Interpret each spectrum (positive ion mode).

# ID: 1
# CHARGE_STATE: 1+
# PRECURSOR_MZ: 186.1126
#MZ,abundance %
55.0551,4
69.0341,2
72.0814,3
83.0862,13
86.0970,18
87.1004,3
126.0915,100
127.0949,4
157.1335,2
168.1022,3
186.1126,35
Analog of Levetiracetam acid (CCC(C(=O)O)N1CCCC1=O); mass difference +14.0157, +CH2. That gives C9H15NO3 ([M+H]+). Likely change: one more CH2 (methylated form or homolog). The formula is firmer than the structure. Retention 158 s.
Assigned peaks: m/z 55.0551 C4H7+; m/z 69.0341 C4H5O+; m/z 72.0814 C4H10N+; m/z 126.0915 C7H12NO+ loss of C2H4O2; m/z 168.1022 C9H14NO2+ loss of H2O; m/z 186.1126 precursor

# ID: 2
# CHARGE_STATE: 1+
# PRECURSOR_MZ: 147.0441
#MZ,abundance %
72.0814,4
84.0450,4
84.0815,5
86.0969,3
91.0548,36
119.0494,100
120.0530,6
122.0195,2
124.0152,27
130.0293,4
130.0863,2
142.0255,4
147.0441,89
Ion formula C9H7O2+; adduct and structure open. Confidence 1.00. Retention 159 s.
Assigned peaks: m/z 91.0548 C7H7+ loss of C2O2; m/z 119.0494 C8H7O+ loss of CO; m/z 147.0441 precursor

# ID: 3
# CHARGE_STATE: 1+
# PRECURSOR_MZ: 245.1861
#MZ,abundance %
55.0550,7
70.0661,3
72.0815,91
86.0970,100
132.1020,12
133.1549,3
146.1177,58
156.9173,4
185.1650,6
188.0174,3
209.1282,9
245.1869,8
Ion formula C12H25N2O3+; adduct and structure open. Confidence 1.00. Retention 159 s.
Assigned peaks: m/z 55.0550 C4H7+; m/z 72.0815 C4H10N+; m/z 86.0970 C5H12N+; m/z 132.1020 C6H14NO2+; m/z 146.1177 C7H16NO2+ loss of C5H9NO; m/z 185.1650 C10H21N2O+ loss of C2H4O2; m/z 245.1869 precursor

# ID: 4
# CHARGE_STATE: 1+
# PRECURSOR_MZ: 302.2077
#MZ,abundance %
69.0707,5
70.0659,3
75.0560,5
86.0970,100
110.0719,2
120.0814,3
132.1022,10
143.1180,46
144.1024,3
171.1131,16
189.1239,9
C14H28N3O4+; most likely C14H27N3O4 as [M+H]+. No structure assigned. Confidence 0.98. Retention 160 s.
Structure candidates for C14H27N3O4 [M+H]+, most likely first: Gly-Ile-Ile, CCC(C)C(NC(=O)C(NC(=O)CN)C(C)CC)C(=O)O (17%); Gly-Leu-Ile, CCC(C)C(NC(=O)C(CC(C)C)NC(=O)CN)C(=O)O (5%); Gly-Ile-Leu, CCC(C)C(NC(=O)CN)C(=O)NC(CC(C)C)C(=O)O (4%); not listed (74%)
Assigned peaks: m/z 69.0707 C5H9+; m/z 75.0560 C2H7N2O+; m/z 86.0970 C5H12N+; m/z 132.1022 C6H14NO2+; m/z 143.1180 C7H15N2O+; m/z 171.1131 C8H15N2O2+; m/z 189.1239 C8H17N2O3+

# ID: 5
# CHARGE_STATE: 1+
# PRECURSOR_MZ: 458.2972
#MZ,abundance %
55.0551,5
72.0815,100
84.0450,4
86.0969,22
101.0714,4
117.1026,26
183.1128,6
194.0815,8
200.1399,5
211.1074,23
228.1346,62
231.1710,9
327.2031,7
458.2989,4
C21H40N5O6+; most likely C21H39N5O6 as [M+H]+. No structure assigned. Confidence 0.99. Retention 161 s.
Structure candidates for C21H39N5O6 [M+H]+, most likely first: CC(C)CC(NC(=O)C(NC(=O)C(CCC(N)=O)NC(=O)C(N)C(C)C)C(C)C)C(=O)O (in silico) (7%); CCC(C)C(NC(=O)C(NC(=O)C(CCC(N)=O)NC(=O)C(N)C(C)C)C(C)C)C(=O)O (in silico) (3%); not listed (90%)
Assigned peaks: m/z 55.0551 C4H7+; m/z 72.0815 C4H10N+; m/z 84.0450 C4H6NO+; m/z 86.0969 C5H12N+; m/z 101.0714 C4H9N2O+; m/z 117.1026 C5H13N2O+; m/z 183.1128 C9H15N2O2+; m/z 194.0815 C10H12NO3+; m/z 200.1399 C9H18N3O2+; m/z 211.1074 C10H15N2O3+; m/z 228.1346 C10H18N3O3+; m/z 231.1710 C11H23N2O3+; m/z 327.2031 C15H27N4O4+; m/z 458.2989 precursor

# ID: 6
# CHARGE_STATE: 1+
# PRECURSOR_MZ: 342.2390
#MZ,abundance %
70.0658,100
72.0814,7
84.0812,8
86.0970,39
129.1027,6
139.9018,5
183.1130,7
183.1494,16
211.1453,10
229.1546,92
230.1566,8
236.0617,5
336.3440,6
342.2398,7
[M+H]+ of diprotin A (C17H31N3O4); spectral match. CCC(C)C(N)C(=O)N1CCCC1C(=O)NC(C(=O)O)C(C)CC A positional isomer or stereoisomer could give the same spectrum. Retention 162 s.
Assigned peaks: m/z 70.0658 C4H8N+; m/z 72.0814 C4H10N+; m/z 84.0812 C5H10N+; m/z 86.0970 C5H12N+; m/z 129.1027 C6H13N2O+; m/z 183.1494 C10H19N2O+; m/z 211.1453 C11H19N2O2+; m/z 229.1546 C11H21N2O3+; m/z 342.2398 precursor

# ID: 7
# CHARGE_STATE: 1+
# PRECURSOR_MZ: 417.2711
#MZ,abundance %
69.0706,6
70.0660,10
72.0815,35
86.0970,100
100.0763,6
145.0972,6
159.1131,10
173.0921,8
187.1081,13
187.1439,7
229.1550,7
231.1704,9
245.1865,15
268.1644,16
C19H37N4O6+; most likely C19H36N4O6 as [M+H]+. No structure assigned. Confidence 0.97. Retention 164 s.
Structure candidates for C19H36N4O6 [M+H]+, most likely first: CCC(C)C(NC(=O)C(CC(C)C)NC(=O)C(NC(=O)C(C)N)C(C)O)C(=O)O (in silico) (7%); CCC(C)C(NC(=O)C(NC(=O)C(C)N)C(C)O)C(=O)NC(CC(C)C)C(=O)O (in silico) (4%); CCC(C)C(NC(=O)C(NC(=O)C(NC(=O)C(C)N)C(C)O)C(C)CC)C(=O)O (in silico) (3%); not listed (86%)
Assigned peaks: m/z 69.0706 C5H9+; m/z 70.0660 C4H8N+; m/z 72.0815 C4H10N+; m/z 86.0970 C5H12N+; m/z 100.0763 C5H10NO+; m/z 145.0972 C6H13N2O2+; m/z 159.1131 C7H15N2O2+; m/z 173.0921 C7H13N2O3+; m/z 187.1081 C8H15N2O3+; m/z 187.1439 C9H19N2O2+; m/z 229.1550 C11H21N2O3+; m/z 231.1704 C11H23N2O3+; m/z 245.1865 C12H25N2O3+

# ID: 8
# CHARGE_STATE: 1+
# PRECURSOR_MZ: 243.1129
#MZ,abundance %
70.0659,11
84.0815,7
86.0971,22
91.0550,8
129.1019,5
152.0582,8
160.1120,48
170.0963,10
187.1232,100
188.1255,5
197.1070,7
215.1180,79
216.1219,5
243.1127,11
Ion formula C14H15N2O2+; adduct and structure open. Confidence 0.99. Retention 167 s.
Assigned peaks: m/z 70.0659 C4H8N+; m/z 84.0815 C5H10N+; m/z 91.0550 C7H7+; m/z 160.1120 C11H14N+ loss of C3HNO2; m/z 170.0963 C12H12N+ loss of C2H3NO2; m/z 187.1232 C12H15N2+ loss of C2O2; m/z 197.1070 C13H13N2+ loss of CH2O2; m/z 215.1180 C13H15N2O+ loss of CO; m/z 243.1127 precursor

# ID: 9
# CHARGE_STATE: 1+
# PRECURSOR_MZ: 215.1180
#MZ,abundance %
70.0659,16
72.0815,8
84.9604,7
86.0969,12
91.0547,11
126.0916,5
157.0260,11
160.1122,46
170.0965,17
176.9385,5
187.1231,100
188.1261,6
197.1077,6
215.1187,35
Ion formula C13H15N2O+; adduct and structure open. Confidence 0.97. Retention 168 s.
Assigned peaks: m/z 70.0659 C4H8N+; m/z 72.0815 C4H10N+; m/z 91.0547 C7H7+; m/z 126.0916 C7H12NO+ loss of C6H3N; m/z 160.1122 C11H14N+ loss of C2HNO; m/z 170.0965 C12H12N+ loss of CH3NO; m/z 187.1231 C12H15N2+ loss of CO; m/z 197.1077 C13H13N2+ loss of H2O; m/z 215.1187 precursor

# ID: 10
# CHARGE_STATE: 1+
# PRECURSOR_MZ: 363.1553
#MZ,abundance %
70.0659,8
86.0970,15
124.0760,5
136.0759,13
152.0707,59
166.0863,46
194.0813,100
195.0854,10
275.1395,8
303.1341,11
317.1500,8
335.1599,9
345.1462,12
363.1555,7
Tentative composition C18H23N2O6+. Confidence 0.50. Retention 174 s.
Assigned peaks: m/z 70.0659 C4H8N+; m/z 86.0970 C5H12N+; m/z 124.0760 C7H10NO+; m/z 136.0759 C8H10NO+; m/z 152.0707 C8H10NO2+; m/z 166.0863 C9H12NO2+; m/z 194.0813 C10H12NO3+; m/z 275.1395 C15H19N2O3+ loss of C3H4O3; m/z 303.1341 C16H19N2O4+ loss of C2H4O2; m/z 317.1500 C17H21N2O4+ loss of CH2O2; m/z 335.1599 C17H23N2O5+ loss of CO; m/z 345.1462 C18H21N2O5+ loss of H2O; m/z 363.1555 precursor

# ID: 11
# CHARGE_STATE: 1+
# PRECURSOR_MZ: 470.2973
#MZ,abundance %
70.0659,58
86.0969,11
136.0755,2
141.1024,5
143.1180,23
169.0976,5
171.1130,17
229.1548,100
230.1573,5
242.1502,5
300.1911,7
C22H40N5O6+; most likely C22H39N5O6 as [M+H]+. No structure assigned. Confidence 0.98. Retention 178 s.
Assigned peaks: m/z 70.0659 C4H8N+; m/z 86.0969 C5H12N+; m/z 141.1024 C7H13N2O+; m/z 143.1180 C7H15N2O+; m/z 169.0976 C8H13N2O2+; m/z 171.1130 C8H15N2O2+; m/z 229.1548 C11H21N2O3+; m/z 242.1502 C11H20N3O3+

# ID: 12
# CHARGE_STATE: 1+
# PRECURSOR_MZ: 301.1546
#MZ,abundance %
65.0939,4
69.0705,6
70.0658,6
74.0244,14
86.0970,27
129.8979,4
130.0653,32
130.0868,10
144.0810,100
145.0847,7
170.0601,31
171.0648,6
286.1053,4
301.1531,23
Ion formula C17H21N2O3+; adduct and structure open. Confidence 0.99. Retention 179 s.
Assigned peaks: m/z 69.0705 C5H9+; m/z 70.0658 C4H8N+; m/z 74.0244 C2H4NO2+; m/z 86.0970 C5H12N+; m/z 130.0653 C9H8N+; m/z 130.0868 C6H12NO2+; m/z 144.0810 C10H10N+; m/z 170.0601 C11H8NO+; m/z 301.1531 precursor

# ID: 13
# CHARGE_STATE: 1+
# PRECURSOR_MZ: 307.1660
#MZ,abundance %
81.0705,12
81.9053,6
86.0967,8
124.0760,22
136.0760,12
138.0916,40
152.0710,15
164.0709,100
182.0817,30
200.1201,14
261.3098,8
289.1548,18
Ion formula C16H23N2O4+; adduct and structure open. Confidence 0.99. Retention 180 s.
Assigned peaks: m/z 81.0705 C6H9+; m/z 86.0967 C5H12N+; m/z 124.0760 C7H10NO+; m/z 136.0760 C8H10NO+; m/z 138.0916 C8H12NO+; m/z 152.0710 C8H10NO2+; m/z 164.0709 C9H10NO2+; m/z 182.0817 C9H12NO3+; m/z 200.1201 C14H16O+•; m/z 289.1548 C16H21N2O3+ loss of H2O

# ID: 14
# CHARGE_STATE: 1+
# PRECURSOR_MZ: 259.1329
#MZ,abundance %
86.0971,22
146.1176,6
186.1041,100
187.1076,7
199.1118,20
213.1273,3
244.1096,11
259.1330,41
Level 4: C16H19O3+. Retention 183 s.
Assigned peaks: m/z 186.1041 C13H14O+•; m/z 199.1118 C14H15O+ loss of C2H4O2; m/z 244.1096 C15H16O3+•; m/z 259.1330 precursor

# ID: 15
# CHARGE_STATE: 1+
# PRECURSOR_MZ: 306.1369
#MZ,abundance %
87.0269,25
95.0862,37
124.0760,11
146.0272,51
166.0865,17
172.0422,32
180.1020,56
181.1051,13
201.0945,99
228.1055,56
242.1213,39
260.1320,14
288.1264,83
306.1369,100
C13H24NO5S+; most likely C13H23NO5S as [M+H]+. No structure assigned. Confidence 0.97. Retention 188 s.
Assigned peaks: m/z 87.0269 C4H7S+; m/z 95.0862 C7H11+; m/z 124.0760 C7H10NO+; m/z 146.0272 C5H8NO2S+; m/z 166.0865 C9H12NO2+; m/z 172.0422 C7H10NO2S+; m/z 180.1020 C10H14NO2+; m/z 201.0945 C10H17O2S+; m/z 228.1055 C11H18NO2S+ loss of C2H6O3; m/z 242.1213 C12H20NO2S+ loss of CH2O2 + H2O; m/z 260.1320 C12H22NO3S+ loss of CH2O2; m/z 288.1264 C13H22NO4S+ loss of H2O; m/z 306.1369 precursor

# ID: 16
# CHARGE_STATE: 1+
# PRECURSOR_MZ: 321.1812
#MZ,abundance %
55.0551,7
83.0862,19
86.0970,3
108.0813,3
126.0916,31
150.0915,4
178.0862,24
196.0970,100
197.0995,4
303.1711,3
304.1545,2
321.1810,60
Tentative composition C17H25N2O4+. Confidence 0.81. Retention 188 s.
Assigned peaks: m/z 55.0551 C4H7+; m/z 83.0862 C6H11+; m/z 126.0916 C7H12NO+; m/z 150.0915 C9H12NO+; m/z 178.0862 C10H12NO2+; m/z 196.0970 C10H14NO3+; m/z 321.1810 precursor

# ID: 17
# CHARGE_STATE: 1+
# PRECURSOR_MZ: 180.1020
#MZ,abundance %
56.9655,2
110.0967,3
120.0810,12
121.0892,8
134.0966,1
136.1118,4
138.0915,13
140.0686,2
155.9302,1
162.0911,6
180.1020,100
Ion formula C10H14NO2+; adduct and structure open. Confidence 0.99. Retention 189 s.
Assigned peaks: m/z 110.0967 C7H12N+ loss of C3H2O2; m/z 120.0810 C8H10N+ loss of C2H4O2; m/z 121.0892 C8H11N+•; m/z 134.0966 C9H12N+ loss of CH2O2; m/z 136.1118 C9H14N+ loss of CO2; m/z 138.0915 C8H12NO+ loss of C2H2O; m/z 162.0911 C10H12NO+ loss of H2O; m/z 180.1020 precursor

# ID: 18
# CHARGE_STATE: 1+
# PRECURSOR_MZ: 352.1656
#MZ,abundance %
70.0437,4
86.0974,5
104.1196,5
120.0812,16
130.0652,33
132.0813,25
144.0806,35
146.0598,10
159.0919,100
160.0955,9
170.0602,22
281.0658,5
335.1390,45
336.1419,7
[M+H]+ of Trp-Phe (C20H21N3O3); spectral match. c1ccccc1CC(NC(=O)C(N)Cc1c[nH]c2ccccc12)C(=O)O. Retention 191 s.
Assigned peaks: m/z 120.0812 C8H10N+ phenylalanine immonium; m/z 130.0652 C9H8N+ indolylmethyl (quinolinium); m/z 132.0813 C9H10N+ (piece *Cc1c[nH]c2ccccc12); m/z 144.0806 C10H10N+; m/z 146.0598 C9H8NO+; m/z 159.0919 C10H11N2+ tryptophan immonium; m/z 170.0602 C11H8NO+; m/z 335.1390 C20H19N2O3+ loss of NH3

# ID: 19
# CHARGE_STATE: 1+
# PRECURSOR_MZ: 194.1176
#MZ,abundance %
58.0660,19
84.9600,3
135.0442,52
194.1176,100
Ion formula C11H16NO2+; adduct and structure open. Confidence 1.00. Retention 191 s.
Structure candidates for C11H16NO2 [M]+, most likely first: (4-carboxyphenyl)methyl-trimethylazanium, C[N+](C)(C)Cc1ccc(C(=O)O)cc1 (32%); (3-carboxyphenyl)methyl-trimethylazanium, C[N+](C)(C)Cc1cccc(C(=O)O)c1 (5%); not listed (63%)
Assigned peaks: m/z 58.0660 C3H8N+; m/z 135.0442 C8H7O2+ loss of C3H9N; m/z 194.1176 precursor

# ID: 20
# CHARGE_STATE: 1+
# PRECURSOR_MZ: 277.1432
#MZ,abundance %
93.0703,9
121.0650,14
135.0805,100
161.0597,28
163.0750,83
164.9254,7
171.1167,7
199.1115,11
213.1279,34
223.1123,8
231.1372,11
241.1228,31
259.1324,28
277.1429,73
Ion formula C16H21O4+; adduct and structure open. Confidence 0.99. Retention 195 s.
Assigned peaks: m/z 93.0703 C7H9+; m/z 121.0650 C8H9O+; m/z 135.0805 C9H11O+; m/z 161.0597 C10H9O2+; m/z 163.0750 C10H11O2+; m/z 171.1167 C13H15+; m/z 199.1115 C14H15O+ loss of C2H6O3; m/z 213.1279 C15H17O+ loss of CH2O2 + H2O; m/z 223.1123 C16H15O+ loss of 3 H2O; m/z 241.1228 C16H17O2+ loss of 2 H2O; m/z 259.1324 C16H19O3+ loss of H2O; m/z 277.1429 precursor

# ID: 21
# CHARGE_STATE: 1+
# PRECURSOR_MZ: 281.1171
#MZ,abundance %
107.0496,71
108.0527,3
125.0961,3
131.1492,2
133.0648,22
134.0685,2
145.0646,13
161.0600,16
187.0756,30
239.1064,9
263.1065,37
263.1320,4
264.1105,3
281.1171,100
Ion formula C18H17O3+; adduct and structure open. Confidence 1.00. Retention 195 s.
Assigned peaks: m/z 107.0496 C7H7O+; m/z 133.0648 C9H9O+; m/z 145.0646 C10H9O+; m/z 161.0600 C10H9O2+; m/z 187.0756 C12H11O2+ loss of C6H6O; m/z 239.1064 C16H15O2+ loss of C2H2O; m/z 263.1065 C18H15O2+ loss of H2O; m/z 281.1171 precursor

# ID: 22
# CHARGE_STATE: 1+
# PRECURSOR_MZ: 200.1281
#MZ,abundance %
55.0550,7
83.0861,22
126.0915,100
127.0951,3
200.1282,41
C10H18NO3+; most likely C10H17NO3 as [M+H]+. No structure assigned. Confidence 0.96. Retention 197 s.
Assigned peaks: m/z 55.0550 C4H7+; m/z 83.0861 C6H11+; m/z 126.0915 C7H12NO+ loss of C3H6O2; m/z 200.1282 precursor

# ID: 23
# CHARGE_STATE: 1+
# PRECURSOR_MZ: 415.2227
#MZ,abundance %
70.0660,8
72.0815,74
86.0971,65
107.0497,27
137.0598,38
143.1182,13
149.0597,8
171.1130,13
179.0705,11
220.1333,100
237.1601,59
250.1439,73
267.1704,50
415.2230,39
C23H31N2O5+; most likely C23H30N2O5 as [M+H]+. No structure assigned. Confidence 0.98. Retention 199 s.
Structure candidates for C23H30N2O5 [M+H]+, most likely first: COc1cc(CCC(=O)NCCCCNC(=O)CCc2ccc(O)cc2)ccc1O (in silico) (21%); not listed (79%)
Assigned peaks: m/z 70.0660 C4H8N+; m/z 72.0815 C4H10N+; m/z 86.0971 C5H12N+; m/z 107.0497 C7H7O+; m/z 137.0598 C8H9O2+; m/z 143.1182 C7H15N2O+; m/z 149.0597 C9H9O2+; m/z 171.1130 C8H15N2O2+; m/z 179.0705 C10H11O3+; m/z 220.1333 C13H18NO2+; m/z 237.1601 C13H21N2O2+; m/z 250.1439 C14H20NO3+; m/z 267.1704 C14H23N2O3+; m/z 415.2230 precursor

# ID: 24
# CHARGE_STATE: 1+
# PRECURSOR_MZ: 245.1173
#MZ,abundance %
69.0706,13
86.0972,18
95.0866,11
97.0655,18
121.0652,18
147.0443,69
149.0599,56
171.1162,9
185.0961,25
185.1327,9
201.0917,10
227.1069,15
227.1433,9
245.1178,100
Formula only (level 4): ion C15H17O3+; adduct uncertain. Retention 201 s.
Assigned peaks: m/z 69.0706 C5H9+; m/z 95.0866 C7H11+; m/z 97.0655 C6H9O+; m/z 121.0652 C8H9O+; m/z 147.0443 C9H7O2+ loss of C6H10O; m/z 149.0599 C9H9O2+ loss of C6H8O; m/z 171.1162 C13H15+ loss of C2H2O3; m/z 185.0961 C13H13O+ loss of C2H4O2; m/z 201.0917 C13H13O2+ loss of C2H4O; m/z 227.1069 C15H15O2+ loss of H2O; m/z 245.1178 precursor

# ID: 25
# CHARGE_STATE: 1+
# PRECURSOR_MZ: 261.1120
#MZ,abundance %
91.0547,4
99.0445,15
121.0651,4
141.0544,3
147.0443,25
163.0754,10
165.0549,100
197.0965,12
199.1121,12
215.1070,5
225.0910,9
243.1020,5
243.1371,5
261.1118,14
Ion formula C15H17O4+; adduct and structure open. Confidence 1.00. Retention 202 s.
Assigned peaks: m/z 99.0445 C5H7O2+; m/z 121.0651 C8H9O+; m/z 147.0443 C9H7O2+; m/z 163.0754 C10H11O2+ loss of C5H6O2; m/z 165.0549 C9H9O3+ loss of C6H8O; m/z 197.0965 C14H13O+ loss of CH2O2 + H2O; m/z 199.1121 C14H15O+ loss of CH2O3; m/z 215.1070 C14H15O2+ loss of CH2O2; m/z 225.0910 C15H13O2+ loss of 2 H2O; m/z 243.1020 C15H15O3+ loss of H2O; m/z 261.1118 precursor

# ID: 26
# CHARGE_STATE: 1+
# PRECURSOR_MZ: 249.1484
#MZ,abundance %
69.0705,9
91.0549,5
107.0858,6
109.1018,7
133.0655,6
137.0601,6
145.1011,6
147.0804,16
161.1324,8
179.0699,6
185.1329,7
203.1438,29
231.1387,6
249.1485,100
C15H21O3+; most likely C15H20O3 as [M+H]+. No structure assigned. Confidence 0.78. Retention 202 s.
Structure candidates for C15H20O3 [M+H]+, most likely first: 7-ketoisodrimenin, CC1(C)CCCC2(C)C3=C(COC3=O)C(=O)CC12 (4%); CC1(C)CCCC2(C)C3COC(=O)C3=CC(=O)C12 (in silico) (4%); Quadrone, CC1(C)CC23C4COC(=O)C2CCC1C3CC4=O (4%); not listed (88%)
Assigned peaks: m/z 69.0705 C5H9+; m/z 91.0549 C7H7+; m/z 107.0858 C8H11+; m/z 109.1018 C8H13+; m/z 133.0655 C9H9O+; m/z 137.0601 C8H9O2+; m/z 145.1011 C11H13+; m/z 147.0804 C10H11O+; m/z 161.1324 C12H17+ loss of C3H4O3; m/z 179.0699 C10H11O3+ loss of C5H10; m/z 185.1329 C14H17+ loss of CH2O2 + H2O; m/z 203.1438 C14H19O+ loss of CH2O2; m/z 231.1387 C15H19O2+ loss of H2O; m/z 249.1485 precursor

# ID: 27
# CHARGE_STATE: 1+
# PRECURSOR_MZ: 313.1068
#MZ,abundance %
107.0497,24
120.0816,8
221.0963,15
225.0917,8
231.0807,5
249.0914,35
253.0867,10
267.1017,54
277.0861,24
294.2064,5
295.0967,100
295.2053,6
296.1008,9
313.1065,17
C18H17O5+; most likely C18H16O5 as [M+H]+. No structure assigned. Confidence 0.86. Retention 203 s.
Assigned peaks: m/z 107.0497 C7H7O+; m/z 221.0963 C16H13O+ loss of C2H4O4; m/z 225.0917 C15H13O2+ loss of C3H4O3; m/z 231.0807 C17H11O+ loss of CH6O4; m/z 249.0914 C17H13O2+ loss of CH2O2 + H2O; m/z 253.0867 C16H13O3+ loss of C2H4O2; m/z 267.1017 C17H15O3+ loss of CH2O2; m/z 277.0861 C18H13O3+ loss of 2 H2O; m/z 295.0967 C18H15O4+ loss of H2O; m/z 313.1065 precursor

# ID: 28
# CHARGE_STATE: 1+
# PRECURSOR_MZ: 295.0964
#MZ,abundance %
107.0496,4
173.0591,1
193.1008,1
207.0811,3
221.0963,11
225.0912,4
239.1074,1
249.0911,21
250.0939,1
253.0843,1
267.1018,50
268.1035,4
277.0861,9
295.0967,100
Ion formula C18H15O4+; adduct and structure open. Confidence 1.00. Retention 204 s.
Assigned peaks: m/z 107.0496 C7H7O+; m/z 207.0811 C15H11O+ loss of C3H4O3; m/z 221.0963 C16H13O+ loss of C2H2O3; m/z 225.0912 C15H13O2+ loss of C3H2O2; m/z 249.0911 C17H13O2+ loss of CH2O2; m/z 267.1018 C17H15O3+ loss of CO; m/z 277.0861 C18H13O3+ loss of H2O; m/z 295.0967 precursor

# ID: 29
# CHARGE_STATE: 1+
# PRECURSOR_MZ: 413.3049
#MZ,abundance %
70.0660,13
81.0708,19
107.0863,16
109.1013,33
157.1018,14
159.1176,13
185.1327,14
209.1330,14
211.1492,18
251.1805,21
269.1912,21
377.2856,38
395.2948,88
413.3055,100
Level 4: C27H41O3+. Retention 204 s.
Assigned peaks: m/z 81.0708 C6H9+; m/z 107.0863 C8H11+; m/z 109.1013 C8H13+; m/z 157.1018 C12H13+; m/z 159.1176 C12H15+; m/z 185.1327 C14H17+; m/z 209.1330 C16H17+; m/z 211.1492 C16H19+; m/z 251.1805 C19H23+; m/z 269.1912 C19H25O+; m/z 377.2856 C27H37O+ loss of 2 H2O; m/z 395.2948 C27H39O2+ loss of H2O; m/z 413.3055 precursor

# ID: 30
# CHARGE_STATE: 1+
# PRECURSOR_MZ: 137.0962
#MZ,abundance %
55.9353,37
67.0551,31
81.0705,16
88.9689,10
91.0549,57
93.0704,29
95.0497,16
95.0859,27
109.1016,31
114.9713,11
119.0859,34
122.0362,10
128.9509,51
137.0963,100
Ion formula C9H13O+; adduct and structure open. Confidence 1.00. Retention 206 s.
Assigned peaks: m/z 67.0551 C5H7+ loss of C4H6O; m/z 81.0705 C6H9+ loss of C3H4O; m/z 91.0549 C7H7+ loss of C2H6O; m/z 93.0704 C7H9+ loss of C2H4O; m/z 95.0497 C6H7O+ loss of C3H6; m/z 95.0859 C7H11+ loss of C2H2O; m/z 109.1016 C8H13+ loss of CO; m/z 119.0859 C9H11+ loss of H2O; m/z 137.0963 precursor

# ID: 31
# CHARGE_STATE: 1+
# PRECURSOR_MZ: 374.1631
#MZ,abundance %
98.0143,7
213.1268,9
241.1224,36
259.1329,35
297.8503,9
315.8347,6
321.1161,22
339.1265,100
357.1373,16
C17H28NO6S+; most likely C17H24O6S as [M+NH4]+. No structure assigned. Confidence 0.95. Retention 207 s.
Assigned peaks: m/z 241.1224 C16H17O2+; m/z 259.1329 C16H19O3+; m/z 321.1161 C17H21O4S+ loss of 2 H2O + NH3; m/z 339.1265 C17H23O5S+ loss of H2O + NH3; m/z 357.1373 C17H25O6S+ loss of NH3

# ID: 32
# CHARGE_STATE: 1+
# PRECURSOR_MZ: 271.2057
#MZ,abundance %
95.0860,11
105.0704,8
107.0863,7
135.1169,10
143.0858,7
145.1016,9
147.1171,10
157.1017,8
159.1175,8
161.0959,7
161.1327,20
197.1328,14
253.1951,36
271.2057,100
Ion formula C19H27O+; adduct and structure open. Confidence 1.00. Retention 208 s.
Structure candidates, most likely first: Dehydroepiandrosterone, CC12CCC3C(CC=C4CC(O)CCC43C)C1CCC2=O as [M+H-H2O]+ (30%); CC12CCCC=C1CCC1C2=CCC2(C)C(=O)CCC12 as [M+H]+ (7%); CC12CCC3C(C(O)C=C4CCCCC43C)C1CCC2=O as [M+H-H2O]+ (5%); CC12CCC3C(CC=C4CCCC(O)C43C)C1CCC2=O as [M+H-H2O]+ (4%); CC12CCC3C(CC=C4CCC(O)CC43C)C1CCC2=O as [M+H-H2O]+ (3%); not listed (51%)
Assigned peaks: m/z 95.0860 C7H11+; m/z 105.0704 C8H9+; m/z 107.0863 C8H11+; m/z 135.1169 C10H15+; m/z 143.0858 C11H11+; m/z 145.1016 C11H13+; m/z 147.1171 C11H15+; m/z 157.1017 C12H13+; m/z 159.1175 C12H15+; m/z 161.0959 C11H13O+; m/z 161.1327 C12H17+; m/z 197.1328 C15H17+ loss of C4H10O; m/z 253.1951 C19H25+ loss of H2O; m/z 271.2057 precursor

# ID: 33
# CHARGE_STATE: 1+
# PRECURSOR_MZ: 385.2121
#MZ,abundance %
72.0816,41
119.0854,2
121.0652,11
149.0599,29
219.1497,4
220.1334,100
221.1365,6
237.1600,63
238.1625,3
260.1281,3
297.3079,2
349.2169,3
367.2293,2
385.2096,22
Ion formula C22H29N2O4+; adduct and structure open. Confidence 1.00. Retention 209 s.
Assigned peaks: m/z 72.0816 C4H10N+; m/z 121.0652 C8H9O+; m/z 149.0599 C9H9O2+; m/z 219.1497 C13H19N2O+; m/z 220.1334 C13H18NO2+; m/z 237.1600 C13H21N2O2+; m/z 385.2096 precursor

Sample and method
Species: Rattus norvegicus
Acquired on: Q Exactive
Sleep: sleep deprivation
Material: feces
Strain: Sprague Dawley
Time: time point 4
Latitude and longitude as deposited: 42.06 N, 87.67 W
Extract: methanol-water methanol-water (1:1)
Treatment: prebiotic diet (GOS and polydextrose)
Method: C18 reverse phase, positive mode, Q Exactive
Project: ONR Primary - Stool and Plasma
